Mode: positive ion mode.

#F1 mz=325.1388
strong (>30%): 136.076 [C8H10NO+ loss of C7H11NO5] 153.102 [C8H13N2O+ loss of C7H8O5] 218.117 [C13H16NO2+ loss of C2H5NO4] 278.138 279.134 [C14H19N2O4+ loss of CH2O2] 325.139 [precursor]
medium (5-30%): 235.144 [C13H19N2O2+ loss of C2H2O4] 250.143 [C14H20NO3+ loss of CHNO3] 307.129 [C15H19N2O5+ loss of H2O] 307.165
Result: Composition C15H21N2O6+; not identified further. Retention 131 s.

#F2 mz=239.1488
strong (>30%): 89.060 [C4H9O2+ loss of C6H14O4] 133.086 [C6H13O3+ loss of C4H10O3]
medium (5-30%): 177.112 [C8H17O4+ loss of C2H6O2] 216.984 239.149 [precursor]
Result: Composition C10H23O6+; not identified further. Likely class: Organooxygen compounds. Retention 143 s.

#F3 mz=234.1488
strong (>30%): 234.149 [precursor]
medium (5-30%): 160.112 [C11H14N+ loss of C3H6O2] 202.107
weak (<5%): 110.060 [C6H8NO+ loss of C8H12O] 128.071 [C6H10NO2+ loss of C8H10] 152.071 [C8H10NO2+ loss of C6H10] 174.058 202.087 216.049 216.102
Result: Composition C14H20NO2+; not identified further. Retention 163 s.

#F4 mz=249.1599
strong (>30%): 217.133 [C13H17N2O+ loss of CH4O] 249.159 [precursor]
medium (5-30%): 217.233 231.112 231.149 [C14H19N2O+ loss of H2O]
weak (<5%): 187.123 [C12H15N2+ loss of C2H6O2] 189.091 [C12H13O2+ loss of C2H8N2] 203.154 [C13H19N2+ loss of CH2O2] 221.128 [C12H17N2O2+ loss of C2H4] 232.096
Result: Composition C14H21N2O2+; not identified further. This ion alone may not settle the call. Retention 163 s.

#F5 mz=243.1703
strong (>30%): 130.086 [C6H12NO2+ loss of C6H11NO]
medium (5-30%): 70.066 [C4H8N+ loss of C8H15NO3] 86.097 [C5H12N+ loss of C7H11NO3] 243.170 [precursor]
Result: Ion C12H23N2O3+, likely [M+H]+ of C12H22N2O3; structure open. Retention 141 s.

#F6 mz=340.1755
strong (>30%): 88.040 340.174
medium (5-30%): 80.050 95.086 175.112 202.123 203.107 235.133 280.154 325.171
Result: Not annotated. Retention 160 s.

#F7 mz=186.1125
strong (>30%): 111.081 [C7H11O+ loss of C2H5NO2] 168.102 [C9H14NO2+ loss of H2O] 186.112 [precursor]
medium (5-30%): 85.065 [C5H9O+ loss of C4H7NO2] 113.060 [C6H9O2+ loss of C3H7NO] 137.060 [C8H9O2+ loss of CH7NO] 137.096 154.123 155.070 [C8H11O3+ loss of CH5N] 169.122
Result: Composition C9H16NO3+; not identified further. Retention 148 s.

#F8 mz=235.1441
strong (>30%): 203.118 [C12H15N2O+ loss of CH4O] 235.144 [precursor]
medium (5-30%): 217.133 [C13H17N2O+ loss of H2O]
Result: Composition C13H19N2O2+; not identified further. Retention 136 s.

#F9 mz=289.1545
strong (>30%): 289.154 [precursor]
medium (5-30%): 242.105 [C14H14N2O2+•] 257.128 [C15H17N2O2+ loss of CH4O]
weak (<5%): 135.081 [C9H11O+ loss of C7H10N2O2] 163.075 [C10H11O2+ loss of C6H10N2O] 195.102 [C11H15O3+ loss of C5H6N2] 215.813 215.827 247.108 [C13H15N2O3+ loss of C3H6] 271.108
Result: Ion C16H21N2O3+, likely [M+H]+ of C16H20N2O3; structure open. Retention 165 s.

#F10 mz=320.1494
strong (>30%): 320.149 [precursor]
medium (5-30%): 114.092 [C6H12NO+] 230.154 [C15H20NO+ loss of C2H2O4] 258.149 [C16H20NO2+ loss of CH2O3] 276.159 [C16H22NO3+ loss of CO2]
weak (<5%): 202.122 [C13H16NO+ loss of C4H6O4] 260.128 [C15H18NO3+ loss of C2H4O2] 288.123 [C16H18NO4+ loss of CH4O] 288.142 302.136
Result: Composition C17H22NO5+; not identified further. Retention 168 s.

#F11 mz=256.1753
strong (>30%): 89.060 [C4H9O2+ loss of C6H17NO4] 133.086 [C6H13O3+ loss of C4H13NO3] 239.149 [C10H23O6+ loss of NH3]
medium (5-30%): 151.096 [C6H15O4+ loss of C4H11NO2] 177.112 [C8H17O4+ loss of C2H9NO2] 214.144
weak (<5%): 195.123 [C8H19O5+ loss of C2H7NO]
Result: pentaethylene glycol, OCCOCCOCCOCCOCCO; C10H22O6, [M+NH4]+. No standard was run. Likely class: Organooxygen compounds. Retention 142 s.
Possible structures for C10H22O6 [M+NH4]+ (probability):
  0.91 pentaethylene glycol, OCCOCCOCCOCCOCCO
  0.09 something else

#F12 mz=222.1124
strong (>30%): 204.102 [C12H14NO2+ loss of H2O] 222.112 [precursor]
medium (5-30%): 176.107 [C11H14NO+ loss of CH2O2] 190.086 [C11H12NO2+ loss of CH4O] 190.123
weak (<5%): 148.112 [C10H14N+ loss of C2H2O3] 162.077 162.091 [C10H12NO+ loss of C2H4O2] 162.128 204.138
Result: Composition C12H16NO3+; not identified further. Retention 141 s.

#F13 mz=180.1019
strong (>30%): 120.081 [C8H10N+ loss of C2H4O2]
medium (5-30%): 56.966 97.992 116.002 180.102 [precursor]
weak (<5%): 121.065 [C8H9O+ loss of C2H5NO]
Result: Ion C10H14NO2+, likely [M+H]+ of C10H13NO2; structure open. Retention 153 s.

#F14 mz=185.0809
strong (>30%): 85.029 [C4H5O2+ loss of C5H8O2] 107.050 [C7H7O+ loss of C2H6O3] 121.065 [C8H9O+ loss of CH2O2 + H2O] 149.060 [C9H9O2+ loss of 2 H2O] 185.081 [precursor]
medium (5-30%): 79.055 [C6H7+ loss of C3H6O4] 125.060 [C7H9O2+ loss of C2H4O2] 139.075 [C8H11O2+ loss of CH2O2] 167.027 167.070 [C9H11O3+ loss of H2O]
Result: Composition C9H13O4+; not identified further. Retention 168 s.

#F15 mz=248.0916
strong (>30%): 230.081 [C13H12NO3+ loss of H2O] 248.092 [precursor]
medium (5-30%): 230.117
weak (<5%): 174.091 [C11H12NO+ loss of C2H2O3] 188.107 202.086 [C12H12NO2+ loss of CH2O2] 202.123 204.113 212.176 216.102
Result: Composition C13H14NO4+; not identified further. Retention 149 s.

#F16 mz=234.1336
strong (>30%): 83.050 [C5H7O+ loss of C5H13NO4] 111.044 [C6H7O2+ loss of C4H13NO3] 128.071 [C6H10NO2+ loss of C4H10O3] 170.081 [C8H12NO3+ loss of C2H8O2] 184.097 [C9H14NO3+ loss of CH6O2] 202.086 202.107 [C9H16NO4+ loss of CH4O] 216.102 216.792
medium (5-30%): 87.045 [C4H7O2+ loss of C6H13NO3]
Result: Ion C10H20NO5+, likely [M+H]+ of C10H19NO5; structure open. Retention 145 s.

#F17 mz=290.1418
strong (>30%): 99.044 [C5H7O2+ loss of C8H17NO2S] 290.141 [precursor]
medium (5-30%): 231.068 [C10H15O4S+ loss of C3H9N]
Result: Composition C13H24NO4S+; not identified further. Retention 132 s.

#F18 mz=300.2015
strong (>30%): 89.060 [C4H9O2+] 133.086 [C6H13O3+ loss of C6H17NO4] 283.175 [C12H27O7+ loss of NH3]
medium (5-30%): 177.112 216.125 [C10H18NO4+ loss of C2H12O3] 239.148
weak (<5%): 282.169
Result: Composition C12H30NO7+; not identified further. Retention 162 s.

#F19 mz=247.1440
strong (>30%): 229.133 [C14H17N2O+ loss of H2O] 247.144 [precursor]
medium (5-30%): 201.139 [C13H17N2+ loss of CH2O2]
weak (<5%): 203.154 [C13H19N2+ loss of CO2]
Result: Composition C14H19N2O2+; not identified further. Retention 157 s.

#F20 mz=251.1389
strong (>30%): 120.081 [C8H10N+ loss of C5H9NO3] 251.138 [precursor]
medium (5-30%): 104.071 [C4H10NO2+ loss of C9H9NO] 191.070 [C11H11O3+ loss of C2H8N2]
weak (<5%): 219.113 [C12H15N2O2+ loss of CH4O]
Result: Composition C13H19N2O3+; not identified further. Retention 135 s.

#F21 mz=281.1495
strong (>30%): 120.081 [C8H10N+ loss of C6H11NO4] 180.102 [C10H14NO2+ loss of C4H7NO2] 281.149 [precursor]
medium (5-30%): 74.061 [C3H8NO+] 84.045 [C4H6NO+ loss of C10H15NO3] 221.128 [C12H17N2O2+ loss of C2H4O2] 263.139 [C14H19N2O3+ loss of H2O]
weak (<5%): 217.771
Result: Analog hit: H-Thr-Phe-OH | CC(O)C(N)C(=O)NC(Cc1ccccc1)C(=O)O | [M+H]+ | delta +14.0157 | +CH2. Formula C14H20N2O4, [M+H]+. Treat the relationship as a lead only. Retention 157 s.

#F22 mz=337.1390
strong (>30%): 337.140 [precursor]
medium (5-30%): 287.102 [C15H15N2O4+ loss of CH6O2] 291.134 [C15H19N2O4+ loss of CH2O2] 301.119 [C16H17N2O4+ loss of 2 H2O] 305.113 [C15H17N2O5+ loss of CH4O] 319.130 [C16H19N2O5+ loss of H2O]
weak (<5%): 217.179 277.119 [C14H17N2O4+ loss of C2H4O2] 319.165 320.112
Result: Tentative composition C16H21N2O6+. Retention 169 s.

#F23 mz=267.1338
strong (>30%): 120.081 [C8H10N+ loss of C5H9NO4] 180.102 [C10H14NO2+ loss of C3H5NO2] 267.134 [precursor]
medium (5-30%): 60.045 [C2H6NO+] 207.113 [C11H15N2O2+ loss of C2H4O2] 235.108 [C12H15N2O3+ loss of CH4O] 249.123
Result: Ion C13H19N2O4+, likely [M+H]+ of C13H18N2O4; structure open. Retention 143 s.
Possible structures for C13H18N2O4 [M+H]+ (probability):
  0.19 COC(=O)C(Cc1ccccc1)NC(=O)C(N)CO (in silico)
  0.04 COC(=O)C(Cc1ccccc1)NC(=O)C(O)CN
  0.77 something else

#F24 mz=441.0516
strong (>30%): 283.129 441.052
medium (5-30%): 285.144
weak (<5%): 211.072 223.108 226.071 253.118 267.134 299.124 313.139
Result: Unknown. Retention 135 s.

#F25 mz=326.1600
strong (>30%): 326.159 [precursor]
medium (5-30%): 88.040 [C3H6NO2+] 207.102 [C12H15O3+ loss of C4H9NO3] 266.139 [C14H20NO4+ loss of C2H4O2]
weak (<5%): 85.065 [C5H9O+] 174.091 [C11H12NO+ loss of C5H12O5] 175.075 [C11H11O2+ loss of C5H13NO4] 202.086 206.118 [C12H16NO2+ loss of C4H8O4] 252.123 [C13H18NO4+ loss of C3H6O2]
Result: Ion C16H24NO6+, likely [M+H]+ of C16H23NO6; structure open. Retention 145 s.

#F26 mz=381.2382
strong (>30%): 381.238 [precursor]
medium (5-30%): 105.070 [C8H9+] 109.102 [C8H13+] 119.086 [C9H11+] 229.159 [C16H21O+ loss of C4H12N2O4] 246.185 [C16H24NO+ loss of C4H9NO4]
weak (<5%): 95.086 [C7H11+] 118.050 [C4H8NO3+] 201.164 [C15H21+ loss of C5H12N2O5] 211.148
Result: Tentative composition C20H33N2O5+. This ion alone may not settle the call. Retention 149 s.

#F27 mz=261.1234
strong (>30%): 86.097 [C5H12N+ loss of C9H5NO3] 132.102 243.113 [C14H15N2O2+ loss of H2O] 261.123 [precursor]
medium (5-30%): 84.045 [C4H6NO+ loss of C10H11NO2] 130.050 [C5H8NO3+ loss of C9H9N] 130.065 [C9H8N+ loss of C5H9NO3] 190.086 [C11H12NO2+ loss of C3H5NO] 198.113 244.118
Result: Composition C14H17N2O3+; not identified further. Retention 155 s.

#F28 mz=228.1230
strong (>30%): 122.097 [C8H12N+ loss of C3H6O4] 182.118 [C10H16NO2+ loss of CH2O2] 228.123 [precursor]
medium (5-30%): 95.086 [C7H11+ loss of C4H7NO4] 150.091 [C9H12NO+ loss of C2H6O3] 154.086 [C8H12NO2+ loss of C3H6O2] 163.940 181.951 186.956 216.184
Result: Ion C11H18NO4+, likely [M+H]+ of C11H17NO4; structure open. Retention 163 s.
Possible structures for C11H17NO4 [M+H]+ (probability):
  0.15 C=C(C)C1CNC(C(=O)O)C1CC(=O)OC (in silico)
  0.85 something else

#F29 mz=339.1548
strong (>30%): 136.076 [C8H10NO+] 179.070 [C10H11O3+ loss of C6H12N2O3] 196.097 [C10H14NO3+ loss of C6H9NO3] 339.156 [precursor]
medium (5-30%): 84.045 [C4H6NO+] 137.060 [C8H9O2+] 144.065 [C6H10NO3+ loss of C10H13NO3] 147.044 [C9H7O2+ loss of C7H16N2O4] 321.145 [C16H21N2O5+ loss of H2O] 322.128 [C16H20NO6+ loss of NH3]
Result: Composition C16H23N2O6+; not identified further. Retention 135 s.

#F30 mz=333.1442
strong (>30%): 315.134 [C17H19N2O4+ loss of H2O] 333.144 [precursor]
medium (5-30%): 241.097 [C14H13N2O2+ loss of C3H8O3]
Result: Ion C17H21N2O5+, likely [M+H]+ of C17H20N2O5; structure open. Retention 143 s.

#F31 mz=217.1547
strong (>30%): 81.071 [C6H9+ loss of C4H12N2O3] 86.097 [C5H12N+ loss of C5H9NO3] 95.086 [C7H11+ loss of C3H10N2O3] 123.081 [C8H11O+ loss of C2H10N2O2] 146.118 [C7H16NO2+ loss of C3H5NO]
medium (5-30%): 155.107 [C9H15O2+ loss of CH6N2O] 157.134 [C8H17N2O+ loss of C2H4O2] 175.087 199.123 217.156 [precursor]
Result: Ion C10H21N2O3+, likely [M+H]+ of C10H20N2O3; structure open. Retention 133 s.

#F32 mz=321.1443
strong (>30%): 321.145 [precursor]
medium (5-30%): 271.108 [C15H15N2O3+ loss of CH6O2] 289.119 [C15H17N2O4+ loss of CH4O] 303.098 303.134 [C16H19N2O4+ loss of H2O]
weak (<5%): 86.061 [C4H8NO+] 173.081 [C8H13O4+ loss of C8H8N2O] 261.124 [C14H17N2O3+ loss of C2H4O2] 277.155 [C15H21N2O3+ loss of CO2] 304.117
Result: Composition C16H21N2O5+; not identified further. Retention 152 s.

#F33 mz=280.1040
strong (>30%): 188.057 [C8H6N5O+ loss of C3H8O3] 220.082 [C9H10N5O2+ loss of C2H4O2] 280.103 [precursor]
medium (5-30%): 113.024 [C5H5O3+ loss of C6H9N5O] 136.062 [C5H6N5+ loss of C6H8O4] 206.067 [C8H8N5O2+ loss of C3H6O2] 248.078 [C10H10N5O3+ loss of CH4O] 262.143
weak (<5%): 182.117 216.885
Result: Ion C11H14N5O4+, likely [M+H]+ of C11H13N5O4; structure open. Retention 170 s.
Possible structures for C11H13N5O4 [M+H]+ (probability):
  0.17 COC(=O)CC(Nc1ncnc2nc[nH]c12)C(=O)OC (in silico)
  0.83 something else

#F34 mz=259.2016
strong (>30%): 114.092 [C6H12NO+ loss of C7H15NO2] 242.175 [C13H24NO3+ loss of NH3] 259.202 [precursor]
medium (5-30%): 129.091 [C7H13O2+ loss of C6H14N2O] 146.117 [C7H16NO2+ loss of C6H11NO] 218.075
weak (<5%): 69.070 [C5H9+ loss of C8H18N2O3] 86.097 [C5H12N+ loss of C8H15NO3] 227.175 231.113
Result: Ion C13H27N2O3+, likely [M+H]+ of C13H26N2O3; structure open. Likely class: Fatty Acyls. Retention 136 s.
Possible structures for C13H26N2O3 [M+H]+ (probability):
  0.14 methyl 6-(6-aminohexanoylamino)hexanoate, COC(=O)CCCCCNC(=O)CCCCCN (in silico)
  0.86 something else

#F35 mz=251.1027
strong (>30%): 233.092 [C12H13N2O3+ loss of H2O] 251.102 [precursor]
medium (5-30%): 186.958 204.969 215.081 [C12H11N2O2+ loss of 2 H2O]
weak (<5%): 129.091 140.071 [C7H10NO2+ loss of C5H5NO2] 209.974 227.985
Result: Composition C12H15N2O4+; not identified further. Retention 146 s.

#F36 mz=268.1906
strong (>30%): 268.190 [precursor]
medium (5-30%): 168.138 [C10H18NO+ loss of C5H8O2] 250.107
weak (<5%): 194.117 [C11H16NO2+ loss of C4H10O] 194.154 [C12H20NO+ loss of C3H6O2] 208.133 [C12H18NO2+ loss of C3H8O] 220.916 236.092 250.142 250.180 [C15H24NO2+ loss of H2O]
Result: Composition C15H26NO3+; not identified further. Retention 132 s.

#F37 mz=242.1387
strong (>30%): 122.097 [C8H12N+ loss of C4H8O4] 182.118 [C10H16NO2+ loss of C2H4O2] 242.138 [precursor]
medium (5-30%): 88.040 [C3H6NO2+ loss of C9H14O2] 95.086 [C7H11+ loss of C5H9NO4] 150.091 [C9H12NO+ loss of C3H8O3] 168.102 [C9H14NO2+ loss of C3H6O2]
weak (<5%): 210.112 [C11H16NO3+ loss of CH4O]
Result: Composition C12H20NO4+; not identified further. Likely class: Carboxylic acids and derivatives. Retention 136 s.

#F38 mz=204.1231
strong (>30%): 126.091 [C7H12NO+ loss of C2H6O3] 129.091 [C7H13O2+ loss of C2H5NO2] 154.086 [C8H12NO2+ loss of CH6O2] 204.123 [precursor]
medium (5-30%): 70.066 [C4H8N+ loss of C5H10O4] 88.076 [C4H10NO+ loss of C5H8O3] 97.065 [C6H9O+ loss of C3H9NO3] 126.055 [C6H8NO2+ loss of C3H10O2] 138.055 [C7H8NO2+ loss of C2H10O2] 158.118 [C8H16NO2+ loss of CH2O2]
Result: Composition C9H18NO4+; not identified further. Retention 147 s.

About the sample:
Source given for the study: environmental samples
Material: algae extract 5% in marine DOM
Method: laboratory 8
Extract: PPL solid-phase extraction
Title: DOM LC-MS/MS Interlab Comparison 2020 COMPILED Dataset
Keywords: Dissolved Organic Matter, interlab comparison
